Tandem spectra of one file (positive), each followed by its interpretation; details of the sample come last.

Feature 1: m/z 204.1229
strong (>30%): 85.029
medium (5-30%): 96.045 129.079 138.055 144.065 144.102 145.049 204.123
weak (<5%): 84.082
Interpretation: Ion formula C9H18NO4+; adduct and structure open. Confidence 0.92. Eluted at 0.3 min.

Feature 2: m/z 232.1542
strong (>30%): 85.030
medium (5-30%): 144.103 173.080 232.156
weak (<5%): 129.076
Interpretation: Lipid: CAR 4:0 (C11H21NO4, [M+H]+). Eluted at 0.5 min.

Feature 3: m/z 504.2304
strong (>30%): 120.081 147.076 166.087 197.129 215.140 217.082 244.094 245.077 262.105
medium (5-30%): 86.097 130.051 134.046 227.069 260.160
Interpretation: Peaks explained: 245.077 C9H13N2O6+, 244.094 C9H14N3O5+, 215.140 C10H19N2O3+, 120.081 C8H10N+. Likely formula C20H33N5O10 ([M+H]+, ion C20H34N5O10+). Confidence 0.93. Eluted at 0.5 min.
Possible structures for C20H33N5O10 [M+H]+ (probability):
0.07 CC(C)CC(NC(=O)C(N)CCC(=O)O)C(=O)NC(CCC(N)=O)C(=O)NC(CC(=O)O)C(=O)O (in silico)
0.05 CCC(C)C(NC(=O)C(N)CCC(=O)O)C(=O)NC(CCC(N)=O)C(=O)NC(CC(=O)O)C(=O)O (in silico)
0.88 none of these

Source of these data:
Source given for the study: food fermentation metagenome
Mass spectrometer: maXis
Study design: Global FoodOmics study of food samples including chocolate, tea, egg, dairy and others from a plate of fermented or ethanol-extracted foods. Runs are different food items analysed by LC-MS/MS, plus solvent blanks and standards. The design is a survey of food types rather than a treatment comparison.
Sample metadata: extract: ethanol; food item: yogurt, plain, fat free; material: yogurt_cow; method: C18 RP-UHPLC, positive mode, maXis Impact
Dataset: GFOP - Food - Plate6 chocolate tea egg
